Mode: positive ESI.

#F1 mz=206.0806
INTERMEDIATE, 8–33 %: [132.0796 [C9H10N+ loss of C2H2O3], 142.0612, 144.0811 [C10H10N+ loss of CH2O3], 145.9129, 146.0588 [C9H8NO+ loss of C2H4O2], 160.0771]
DOMINANT, > 33 %: [118.0643 [C8H8N+ loss of C3H4O3], 130.0642 [C9H8N+ indolylmethyl (quinolinium)], 170.0599 [C11H8NO+ loss of 2 H2O], 188.0679]
ID: C11H11NO3, seen as [M+H]+. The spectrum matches Indolelactic acid, O=C(O)C(O)Cc1c[nH]c2ccccc12 (MSI level 2). Class: Organoheterocyclic compounds / Indoles and derivatives.

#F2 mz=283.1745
MINOR, ≤ 8 %: [57.0694, 69.0685, 91.0738, 131.0701, 146.0555, 149.1346, 151.0939]
INTERMEDIATE, 8–33 %: [133.0858 [C6H13O3+]]
DOMINANT, > 33 %: [45.0341 [C2H5O+], 89.0596 [C4H9O2+]]
ID: Hexaethylene glycol, OCCOCCOCCOCCOCCOCCO; C12H26O7, [M+H]+. No standard was run. Likely class: Organooxygen compounds.
Candidates for C12H26O7 [M+H]+, with the chance of each: Hexaethylene glycol, OCCOCCOCCOCCOCCOCCO, p=0.95 | something else, p=0.05

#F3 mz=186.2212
MINOR, ≤ 8 %: [95.0853, 124.9640, 126.8745, 140.9094, 140.9579]
INTERMEDIATE, 8–33 %: [41.0388 [C3H5+], 74.0967 [C4H12N+]]
DOMINANT, > 33 %: [57.0702 [C4H9+], 130.1593 [C8H20N+ loss of C4H8], 186.2211 [C12H28N+ precursor]]
ID: Ion formula C12H28N+; adduct and structure open. Likely class: Organonitrogen compounds.

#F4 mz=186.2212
MINOR, ≤ 8 %: [51.9386, 54.9481, 72.0802 [C4H10N+], 84.9586, 128.1438 [C8H18N+ loss of C4H10]]
INTERMEDIATE, 8–33 %: [41.0387 [C3H5+], 57.0700 [C4H9+], 74.0963 [C4H12N+]]
DOMINANT, > 33 %: [130.1588 [C8H20N+ loss of C4H8], 186.2208 [C12H28N+ precursor]]
ID: Ion formula C12H28N+; adduct and structure open. Likely class: Organonitrogen compounds.

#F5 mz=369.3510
DOMINANT, > 33 %: [43.0544 [C3H7+], 81.0700 [C6H9+], 93.0702 [C7H9+], 95.0854 [C7H11+], 109.1011 [C8H13+], 161.1320 [C12H17+], 175.1466, 203.1786 [C15H23+], 217.1959 [C16H25+], 369.3527 [C27H45+ precursor]]
ID: Ion formula C27H45+; adduct and structure open. Likely class: Steroids and steroid derivatives.
Candidates, with the chance of each: CC(C)=CCCC(C)C1CCC2C3=CCC4CCCCC4(C)C3CCC21C as [M+H]+, p=0.29 | Cholesterol, CC(C)CCCC(C)C1CCC2C3CC=C4CC(O)CCC4(C)C3CCC12C as [M+H-H2O]+, p=0.04 | something else, p=0.67

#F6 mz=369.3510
DOMINANT, > 33 %: [71.0849 [C5H11+], 95.0846 [C7H11+], 105.0698 [C8H9+], 109.1009 [C8H13+], 135.1163 [C10H15+], 136.1223, 147.1158 [C11H15+], 161.1316 [C12H17+], 162.1323, 369.3497 [C27H45+ precursor]]
ID: Ion formula C27H45+; adduct and structure open.

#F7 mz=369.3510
INTERMEDIATE, 8–33 %: [189.1628 [C14H21+], 229.1903]
DOMINANT, > 33 %: [81.0698 [C6H9+], 95.0854 [C7H11+], 109.1018 [C8H13+], 135.1175 [C10H15+], 161.1316 [C12H17+], 163.1477 [C12H19+], 233.2293, 369.3510 [C27H45+ precursor]]
ID: Ion formula C27H45+; adduct and structure open.

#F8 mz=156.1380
INTERMEDIATE, 8–33 %: [44.0129 [CH2NO+]]
DOMINANT, > 33 %: [57.0700 [C4H9+ loss of C5H9NO], 58.0658 [C3H8N+ loss of C6H10O], 86.0599 [C4H8NO+ loss of C5H10], 86.0961 [C5H12N+ loss of C4H6O], 96.9366, 100.0752 [C5H10NO+ loss of C4H8], 111.1147, 114.0918 [C6H12NO+ loss of C3H6], 156.1380 [C9H18NO+ precursor]]
ID: Ion formula C9H18NO+; adduct and structure open.

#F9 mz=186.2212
MINOR, ≤ 8 %: [51.9398, 84.9594, 111.9672]
INTERMEDIATE, 8–33 %: [41.0394 [C3H5+], 74.0966 [C4H12N+], 113.9660, 138.9797]
DOMINANT, > 33 %: [57.0705 [C4H9+], 130.1589 [C8H20N+ loss of C4H8], 186.2214 [C12H28N+ precursor]]
ID: Ion formula C12H28N+; adduct and structure open. Likely class: Organonitrogen compounds.

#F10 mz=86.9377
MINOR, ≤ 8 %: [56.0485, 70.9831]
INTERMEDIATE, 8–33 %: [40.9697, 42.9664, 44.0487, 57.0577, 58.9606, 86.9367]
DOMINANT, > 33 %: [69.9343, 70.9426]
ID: Not annotated.

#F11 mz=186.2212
MINOR, ≤ 8 %: [56.0577, 84.0804, 113.9649, 145.0126]
INTERMEDIATE, 8–33 %: [41.0386 [C3H5+], 57.0705 [C4H9+], 72.0807 [C4H10N+], 74.0966 [C4H12N+], 130.1579 [C8H20N+ loss of C4H8]]
DOMINANT, > 33 %: [186.2213 [C12H28N+ precursor]]
ID: Ion formula C12H28N+; adduct and structure open. Likely class: Organonitrogen compounds.

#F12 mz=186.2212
MINOR, ≤ 8 %: [43.0546 [C3H7+], 57.0337, 72.9366, 128.1433 [C8H18N+ loss of C4H10], 145.0139]
INTERMEDIATE, 8–33 %: [41.0389 [C3H5+], 57.0706 [C4H9+], 74.0969 [C4H12N+]]
DOMINANT, > 33 %: [130.1586 [C8H20N+ loss of C4H8], 186.2205 [C12H28N+ precursor]]
ID: Ion formula C12H28N+; adduct and structure open. Likely class: Organonitrogen compounds.

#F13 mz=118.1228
INTERMEDIATE, 8–33 %: [45.0345, 71.9299, 72.9368, 74.0964 [C4H12N+ loss of C2H4O], 100.1130, 118.1222 [C6H16NO+ precursor]]
DOMINANT, > 33 %: [44.0503 [C2H6N+ loss of C4H10O], 58.0660 [C3H8N+ loss of C3H8O], 59.0737, 72.0815 [C4H10N+ loss of C2H6O]]
ID: Level 3: C6H15NO | [M+H]+ | N,N-Diethylethanolamine or isomer | CCN(CC)CCO. Belongs to Organonitrogen compounds. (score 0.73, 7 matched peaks).

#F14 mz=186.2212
MINOR, ≤ 8 %: [124.9635, 128.1441 [C8H18N+ loss of C4H10], 141.9804]
INTERMEDIATE, 8–33 %: [41.0393 [C3H5+], 57.0700 [C4H9+], 72.0798 [C4H10N+], 74.0963 [C4H12N+], 108.9707]
DOMINANT, > 33 %: [130.1588 [C8H20N+ loss of C4H8], 186.2206 [C12H28N+ precursor]]
ID: Ion formula C12H28N+; adduct and structure open. Likely class: Organonitrogen compounds.

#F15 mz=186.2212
MINOR, ≤ 8 %: [72.9371, 86.0969 [C5H12N+], 96.9227, 97.9688, 128.1435 [C8H18N+ loss of C4H10]]
INTERMEDIATE, 8–33 %: [57.0705 [C4H9+], 74.0960 [C4H12N+]]
DOMINANT, > 33 %: [41.0390 [C3H5+], 130.1583 [C8H20N+ loss of C4H8], 186.2212 [C12H28N+ precursor]]
ID: Ion formula C12H28N+; adduct and structure open. Likely class: Organonitrogen compounds.

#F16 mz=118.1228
MINOR, ≤ 8 %: [72.9367, 85.9376]
INTERMEDIATE, 8–33 %: [45.0340 [C2H5O+ loss of C4H11N], 72.0809 [C4H10N+ loss of C2H6O], 74.0963 [C4H12N+ loss of C2H4O], 118.1226 [C6H16NO+ precursor]]
DOMINANT, > 33 %: [44.0499 [C2H6N+ loss of C4H10O], 58.0655 [C3H8N+ loss of C3H8O], 59.0733, 100.1120 [C6H14N+ loss of H2O]]
ID: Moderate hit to N,N-Diethylethanolamine, CCN(CC)CCO; C6H15NO as [M+H]+. The formula is firmer than the structure. (Organic nitrogen compounds > Organonitrogen compounds). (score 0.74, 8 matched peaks).

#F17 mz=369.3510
DOMINANT, > 33 %: [67.0541 [C5H7+], 95.0862 [C7H11+], 109.1001 [C8H13+], 111.1164 [C8H15+], 119.0834, 133.1003 [C10H13+], 135.1151, 147.1146, 161.1315 [C12H17+], 189.1635 [C14H21+]]
ID: Ion formula C27H45+; adduct and structure open.
Candidates, with the chance of each: Cholesterol, CC(C)CCCC(C)C1CCC2C3CC=C4CC(O)CCC4(C)C3CCC12C as [M+H-H2O]+, p=0.10 | CC(C)CCCC(C)C1CCC2C3C=CC4=CCCCC4(C)C3CCC12C as [M+H]+, p=0.08 | Cholesta-3,5-diene, CC(C)CCCC(C)C1CCC2C3CC=C4C=CCCC4(C)C3CCC12C as [M+H]+, p=0.07 | Allocholesterol, CC(C)CCCC(C)C1CCC2C3CCC4=CC(O)CCC4(C)C3CCC12C as [M+H-H2O]+, p=0.03 | something else, p=0.72

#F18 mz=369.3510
DOMINANT, > 33 %: [69.0708, 85.1008 [C6H13+], 93.0703 [C7H9+], 123.1162 [C9H15+], 147.1165 [C11H15+], 161.1314 [C12H17+], 175.1476 [C13H19+], 233.2235, 259.2383, 369.3481 [C27H45+ precursor]]
ID: Ion formula C27H45+; adduct and structure open. Likely class: Steroids and steroid derivatives.
Candidates, with the chance of each: Cholesterol, CC(C)CCCC(C)C1CCC2C3CC=C4CC(O)CCC4(C)C3CCC12C as [M+H-H2O]+, p=0.15 | 5beta-cholestane-3alpha,7alpha-diol, CC(C)CCCC(C)C1CCC2C3C(O)CC4CC(O)CCC4(C)C3CCC12C as [M+H-2H2O]+, p=0.06 | 5-beta-cholestan-3-beta,6-beta-diol, CC(C)CCCC(C)C1CCC2C3CC(O)C4CC(O)CCC4(C)C3CCC12C as [M+H-2H2O]+, p=0.05 | something else, p=0.74

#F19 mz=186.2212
MINOR, ≤ 8 %: [43.0546 [C3H7+], 84.0800, 86.0952 [C5H12N+], 145.0071]
INTERMEDIATE, 8–33 %: [57.0699 [C4H9+], 72.9371, 74.0969 [C4H12N+], 128.1411]
DOMINANT, > 33 %: [130.1590 [C8H20N+ loss of C4H8], 186.2212 [C12H28N+ precursor]]
ID: Ion formula C12H28N+; adduct and structure open. Likely class: Organonitrogen compounds.

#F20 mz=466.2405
INTERMEDIATE, 8–33 %: [138.0660 [C6H8N3O+], 260.1140 [C12H14N5O2+], 381.2253, 448.2260]
DOMINANT, > 33 %: [110.0722, 278.1210 [C7H16N7O5+], 296.1328 [C12H18N5O4+], 423.1945, 438.2448 [C19H32N7O5+ loss of CO], 466.2388 [C20H32N7O6+ precursor]]
ID: C20H32N7O6+; most likely C20H31N7O6 as [M+H]+. No structure assigned. Likely class: Carboxylic acids and derivatives.

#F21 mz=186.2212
MINOR, ≤ 8 %: [70.0639, 74.0950, 117.0009, 123.9245, 124.9631, 128.1449]
INTERMEDIATE, 8–33 %: [41.0392 [C3H5+]]
DOMINANT, > 33 %: [57.0700 [C4H9+], 130.1594 [C8H20N+ loss of C4H8], 186.2217 [C12H28N+ precursor]]
ID: Ion formula C12H28N+; adduct and structure open. Likely class: Organonitrogen compounds.

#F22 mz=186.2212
MINOR, ≤ 8 %: [51.9390, 84.9543, 100.1128 [C6H14N+ loss of C6H14], 167.8968]
INTERMEDIATE, 8–33 %: [41.0388 [C3H5+], 57.0703 [C4H9+], 74.0969 [C4H12N+], 128.1435 [C8H18N+ loss of C4H10]]
DOMINANT, > 33 %: [130.1586 [C8H20N+ loss of C4H8], 186.2207 [C12H28N+ precursor]]
ID: Ion formula C12H28N+; adduct and structure open. Likely class: Organonitrogen compounds.

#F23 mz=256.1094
MINOR, ≤ 8 %: [72.0817, 210.9254, 224.9279]
INTERMEDIATE, 8–33 %: [55.0543 [C4H7+], 69.0703, 71.0729, 139.0300 [C8H8Cl+], 167.0491 [C9H10ClN+•], 184.0516 [C9H11ClNO+ loss of C4H8O]]
DOMINANT, > 33 %: [238.0991 [C13H17ClNO+ loss of H2O]]
ID: Tentative: Radafaxine (C13H18ClNO2, [M+H]+), CC1NC(C)(C)COC1(O)c1cccc(Cl)c1, or a close isomer. Compound class: Oxazinanes.

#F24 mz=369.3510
INTERMEDIATE, 8–33 %: [81.0699 [C6H9+], 135.1166 [C10H15+], 215.1736, 233.2280, 235.0272]
DOMINANT, > 33 %: [95.0852 [C7H11+], 109.1002 [C8H13+], 147.1161 [C11H15+], 161.1315 [C12H17+], 369.3506 [C27H45+ precursor]]
ID: Ion formula C27H45+; adduct and structure open. Likely class: Steroids and steroid derivatives.

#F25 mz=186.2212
MINOR, ≤ 8 %: [68.9820, 84.9473, 86.0984, 114.9621, 116.9641]
INTERMEDIATE, 8–33 %: [41.0389 [C3H5+], 57.0701 [C4H9+]]
DOMINANT, > 33 %: [74.0964 [C4H12N+], 130.1585 [C8H20N+ loss of C4H8], 186.2205 [C12H28N+ precursor]]
ID: Ion formula C12H28N+; adduct and structure open. Likely class: Organonitrogen compounds.

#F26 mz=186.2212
MINOR, ≤ 8 %: [41.0389 [C3H5+], 96.9356, 101.0256, 140.9175, 142.9146]
INTERMEDIATE, 8–33 %: [57.0698 [C4H9+], 72.0821, 74.0967 [C4H12N+]]
DOMINANT, > 33 %: [130.1594 [C8H20N+ loss of C4H8], 186.2209 [C12H28N+ precursor]]
ID: Ion formula C12H28N+; adduct and structure open. Likely class: Organonitrogen compounds.

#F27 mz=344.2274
MINOR, ≤ 8 %: [90.0614, 131.0692 [C6H11O3+], 177.1092, 239.1513, 242.8373, 267.8105, 327.1969]
DOMINANT, > 33 %: [45.0341 [C2H5O+], 89.0601 [C4H9O2+], 133.0853 [C6H13O3+]]
ID: heptaethylene glycol, OCCOCCOCCOCCOCCOCCOCCO; C14H30O8, [M+NH4]+. No standard was run. Likely class: Organooxygen compounds.
Candidates for C14H30O8 [M+NH4]+, with the chance of each: heptaethylene glycol, OCCOCCOCCOCCOCCOCCOCCO, p=0.95 | something else, p=0.05

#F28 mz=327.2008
MINOR, ≤ 8 %: [70.0665, 87.0432 [C4H7O2+], 98.9840, 100.1106, 153.0667, 177.1095, 327.2005 [C14H31O8+ precursor]]
DOMINANT, > 33 %: [45.0343 [C2H5O+], 89.0598 [C4H9O2+], 133.0865 [C6H13O3+]]
ID: heptaethylene glycol, OCCOCCOCCOCCOCCOCCOCCO; C14H30O8, [M+H]+. No standard was run. Likely class: Organooxygen compounds.
Candidates for C14H30O8 [M+H]+, with the chance of each: heptaethylene glycol, OCCOCCOCCOCCOCCOCCOCCO, p=0.92 | something else, p=0.08

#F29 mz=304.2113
MINOR, ≤ 8 %: [69.0345, 86.0317, 103.0411, 125.0955 [C8H13O+], 143.1067, 145.0479, 268.9404]
INTERMEDIATE, 8–33 %: [60.0813 [C3H10N+], 304.2108 [C15H30NO5+ precursor]]
DOMINANT, > 33 %: [85.0283 [C4H5O2+]]
ID: Fragments are those of a acylcarnitine. Mass fits CAR 8:0;O, C15H29NO5, as [M+H]+.

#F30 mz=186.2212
MINOR, ≤ 8 %: [41.0393 [C3H5+], 44.0501 [C2H6N+], 82.0640, 101.0260, 108.9701, 128.9667]
INTERMEDIATE, 8–33 %: [57.0705 [C4H9+], 74.0963 [C4H12N+]]
DOMINANT, > 33 %: [130.1585 [C8H20N+ loss of C4H8], 186.2211 [C12H28N+ precursor]]
ID: Ion formula C12H28N+; adduct and structure open. Likely class: Organonitrogen compounds.

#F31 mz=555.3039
MINOR, ≤ 8 %: [112.0887, 157.1089 [C6H13N4O+], 306.1929 [C15H24N5O2+], 408.2370, 465.9924, 509.2947 [C26H37N8O3+ loss of CH2O2], 518.8995]
INTERMEDIATE, 8–33 %: [528.3110]
DOMINANT, > 33 %: [527.3068 [C26H39N8O4+ loss of CO], 555.3014 [C27H39N8O5+ precursor]]
ID: C27H39N8O5+; most likely C27H38N8O5 as [M+H]+. No structure assigned. Likely class: Carboxylic acids and derivatives.
Candidates for C27H38N8O5 [M+H]+, with the chance of each: N=C(N)NCCCC1NC(=O)C(Cc2ccccc2)NC(=O)CNC(=O)C2CCCN2C(=O)C2CCCN2C1=O (in silico), p=0.07 | N=C(N)NCCCC1NC(=O)C2CCCN2C(=O)C(Cc2ccccc2)NC(=O)CNC(=O)C2CCCN2C1=O (in silico), p=0.05 | N=C(N)NCCCC1NC(=O)C2CCCN2C(=O)CNC(=O)C2CCCN2C(=O)C(Cc2ccccc2)NC1=O (in silico), p=0.03 | something else, p=0.85

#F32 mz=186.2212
MINOR, ≤ 8 %: [112.1104, 113.9629, 127.0714, 128.1441 [C8H18N+ loss of C4H10], 136.9265]
INTERMEDIATE, 8–33 %: [41.0391 [C3H5+], 74.0967 [C4H12N+]]
DOMINANT, > 33 %: [57.0703 [C4H9+], 130.1587 [C8H20N+ loss of C4H8], 186.2206 [C12H28N+ precursor]]
ID: Ion formula C12H28N+; adduct and structure open. Likely class: Organonitrogen compounds.

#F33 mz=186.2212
MINOR, ≤ 8 %: [74.0959 [C4H12N+], 98.9736, 140.1427, 140.9150, 168.0409]
INTERMEDIATE, 8–33 %: [41.0389 [C3H5+], 57.0692 [C4H9+], 72.0807 [C4H10N+]]
DOMINANT, > 33 %: [130.1582 [C8H20N+ loss of C4H8], 186.2205 [C12H28N+ precursor]]
ID: Ion formula C12H28N+; adduct and structure open. Likely class: Organonitrogen compounds.

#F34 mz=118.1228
MINOR, ≤ 8 %: [71.9296]
INTERMEDIATE, 8–33 %: [45.0338 [C2H5O+ loss of C4H11N], 72.9357, 74.0967 [C4H12N+ loss of C2H4O], 100.1124 [C6H14N+ loss of H2O], 118.1218 [C6H16NO+ precursor]]
DOMINANT, > 33 %: [44.0502 [C2H6N+ loss of C4H10O], 58.0656 [C3H8N+ loss of C3H8O], 59.0732, 72.0812 [C4H10N+ loss of C2H6O]]
ID: Formula C6H15NO, ion [M+H]+. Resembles N,N-Diethylethanolamine (CCN(CC)CCO) but not peak for peak; possibly an isomer. Compound class: Organic nitrogen compounds > Organonitrogen compounds. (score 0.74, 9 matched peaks).

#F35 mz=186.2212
MINOR, ≤ 8 %: [72.0818, 74.0969 [C4H12N+], 84.0810, 84.9582, 96.9394, 142.0683]
INTERMEDIATE, 8–33 %: [41.0392 [C3H5+]]
DOMINANT, > 33 %: [57.0700 [C4H9+], 130.1581 [C8H20N+ loss of C4H8], 186.2208 [C12H28N+ precursor]]
ID: Ion formula C12H28N+; adduct and structure open. Likely class: Organonitrogen compounds.

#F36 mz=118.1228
INTERMEDIATE, 8–33 %: [45.0341 [C2H5O+ loss of C4H11N], 71.9296, 72.9375, 74.0969 [C4H12N+ loss of C2H4O], 100.1116 [C6H14N+ loss of H2O], 118.1220 [C6H16NO+ precursor]]
DOMINANT, > 33 %: [44.0502 [C2H6N+ loss of C4H10O], 58.0658 [C3H8N+ loss of C3H8O], 59.0734, 72.0810 [C4H10N+ loss of C2H6O]]
ID: [M+H]+ of C6H15NO. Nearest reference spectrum N,N-Diethylethanolamine, CCN(CC)CCO; the fit is partial, so an isomer is as likely. Compound class: Organic nitrogen compounds / Organonitrogen compounds. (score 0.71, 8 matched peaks).

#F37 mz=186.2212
MINOR, ≤ 8 %: [43.0190, 124.9623, 128.1423 [C8H18N+ loss of C4H10], 142.9776]
INTERMEDIATE, 8–33 %: [41.0387 [C3H5+], 72.0802 [C4H10N+], 74.0965 [C4H12N+], 130.1579 [C8H20N+ loss of C4H8]]
DOMINANT, > 33 %: [57.0698 [C4H9+], 186.2209 [C12H28N+ precursor]]
ID: Ion formula C12H28N+; adduct and structure open. Likely class: Organonitrogen compounds.

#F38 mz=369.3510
INTERMEDIATE, 8–33 %: [81.0715, 109.1006 [C8H13+], 111.1156 [C8H15+], 273.2560 [C20H33+ loss of C7H12]]
DOMINANT, > 33 %: [135.1183, 147.1163 [C11H15+], 161.1303, 215.1784 [C16H23+], 259.2426 [C19H31+], 369.3512 [C27H45+ precursor]]
ID: Ion formula C27H45+; adduct and structure open.
Candidates for C27H46O [M+H-H2O]+, with the chance of each: Cholesterol, CC(C)CCCC(C)C1CCC2C3CC=C4CC(O)CCC4(C)C3CCC12C, p=0.10 | 5alpha-cholest-7-en-3beta-ol, CC(C)CCCC(C)C1CCC2C3=CCC4CC(O)CCC4(C)C3CCC21C, p=0.09 | Cholest-14-en-3-ol, CC(C)CCCC(C)C1CC=C2C3CCC4CC(O)CCC4(C)C3CCC21C, p=0.06 | CC(C)CCCC(C)C1CCC2C3C(CCC12C)C1(C)CCC(O)CC12CC32, p=0.05 | CC(C)CCCC(C)C1CCC2C3C(O)CC4=CCCCC4(C)C3CCC12C, p=0.05 | something else, p=0.65

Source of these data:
Organism or sample type: Homo sapiens
Instrument: 6545 Q-TOF LC/MS
Project: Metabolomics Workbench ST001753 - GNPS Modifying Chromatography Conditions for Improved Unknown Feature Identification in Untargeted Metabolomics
Keywords: GNPS
Accession: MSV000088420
